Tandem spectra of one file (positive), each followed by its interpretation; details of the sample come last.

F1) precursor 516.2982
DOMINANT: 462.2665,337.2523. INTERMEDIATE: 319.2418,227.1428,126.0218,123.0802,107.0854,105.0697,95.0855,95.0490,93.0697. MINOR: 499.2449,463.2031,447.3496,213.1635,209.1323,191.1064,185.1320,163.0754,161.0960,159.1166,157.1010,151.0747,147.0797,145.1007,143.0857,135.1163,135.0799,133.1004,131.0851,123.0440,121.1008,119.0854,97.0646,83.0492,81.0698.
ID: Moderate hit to Taurocholic acid, C12CC(O)CCC1(C)C1CC(O)C3(C)C(C(C)CCC(=O)NCCS(=O)(=O)O)CCC3C1C(O)C2; C26H45NO7S as [M+H]+. The formula is firmer than the structure. (Lipids and lipid-like molecules > Steroids and steroid derivatives). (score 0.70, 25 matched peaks). Elutes at 413 s.
Peak assignments: 81.0698: C6H9+; 93.0697: C7H9+; 95.0855: C7H11+; 105.0697: C8H9+; 107.0854: C8H11+; 119.0854: C9H11+; 121.1008: C9H13+; 126.0218: C2H8NO3S+; 131.0851: C10H11+; 135.1163: C10H15+; 143.0857: C11H11+; 157.1010: C12H13+; 159.1166: C12H15+; 185.1320: C14H17+; 209.1323: C16H17+; 213.1635: C16H21+; 227.1428: C16H19O+; 319.2418: C24H31+; 337.2523: C24H33O+; 462.2665: C26H40NO4S+ (loss of 3 H2O)

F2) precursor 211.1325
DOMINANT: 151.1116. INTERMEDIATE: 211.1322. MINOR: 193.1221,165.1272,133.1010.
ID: C12H18O3, [M+H]+: Jasmonic acid or an isomer (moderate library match). CCC=CCC1C(=O)CCC1CC(=O)O. (Lipids and lipid-like molecules > Fatty Acyls). Elutes at 521 s.
Peak assignments: 151.1116: C10H15O+ (loss of C2H4O2); 165.1272: C11H17O+ (loss of CH2O2); 193.1221: C12H17O2+ (loss of H2O); 211.1322: C12H19O3+ (precursor)

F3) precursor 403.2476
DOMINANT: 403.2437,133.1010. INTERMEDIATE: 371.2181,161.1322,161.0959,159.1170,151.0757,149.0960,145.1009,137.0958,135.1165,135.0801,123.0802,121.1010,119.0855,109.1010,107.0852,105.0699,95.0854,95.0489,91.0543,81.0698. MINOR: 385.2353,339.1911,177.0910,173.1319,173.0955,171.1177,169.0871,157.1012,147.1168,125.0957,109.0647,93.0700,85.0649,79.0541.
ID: Level 3: C24H34O5 | [M+H]+ | Gamabufotalin or isomer | CC12CCC(O)CC1CCC1C2C(O)CC2(C)C(c3ccc(=O)oc3)CCC12O. Class: Steroids and steroid derivatives. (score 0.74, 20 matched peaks). Elutes at 630 s.
Peak assignments: 81.0698: C6H9+; 91.0543: C7H7+; 93.0700: C7H9+; 95.0854: C7H11+; 105.0699: C8H9+; 107.0852: C8H11+; 109.1010: C8H13+; 119.0855: C9H11+; 121.1010: C9H13+; 135.1165: C10H15+; 147.1168: C11H15+; 157.1012: C12H13+; 159.1170: C12H15+; 161.1322: C12H17+; 173.1319: C13H17+; 403.2437: C24H35O5+ (precursor)

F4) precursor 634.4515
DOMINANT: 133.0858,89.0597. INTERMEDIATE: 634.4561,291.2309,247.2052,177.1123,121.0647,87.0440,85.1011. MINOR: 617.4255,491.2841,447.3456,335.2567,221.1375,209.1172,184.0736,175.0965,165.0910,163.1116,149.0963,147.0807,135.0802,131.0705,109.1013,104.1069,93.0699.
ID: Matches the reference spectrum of Nonoxynol-9. Formula C33H60O10, ion [M+NH4]+, structure C(CCCCC)CCCc1ccc(OCCOCCOCCOCCOCCOCCOCCOCCOCCO)cc1. Compound class: Phenol ethers. Elutes at 638 s.
Peak assignments: 85.1011: C6H13+ from *CCCCCC; 87.0440: C4H7O2+; 89.0597: C4H9O2+ from *CCOCCO; 93.0699: C7H9+; 121.0647: C8H9O+; 131.0705: C6H11O3+; 135.0802: C9H11O+; 147.0807: C10H11O+; 149.0963: C10H13O+; 163.1116: C11H15O+; 165.0910: C10H13O2+; 175.0965: C8H15O4+; 177.1123: C8H17O4+ from *CCOCCOCCOCCO; 209.1172: C12H17O3+; 221.1375: C10H21O5+ from *CCOCCOCCOCCOCCO; 247.2052: C17H27O+ from *CCOc1ccc(CCCCCCCCC)cc1; 291.2309: C19H31O2+ from *CCOCCOc1ccc(CCCCCCCCC)cc1; 335.2567: C21H35O3+ from *CCOCCOCCOc1ccc(CCCCCCCCC)cc1; 491.2841: C24H43O10+ from *c1ccc(OCCOCCOCCOCCOCCOCCOCCOCCOCCO)cc1; 617.4255: C33H61O10+ (loss of NH3); 634.4561: C33H64NO10+ (precursor)
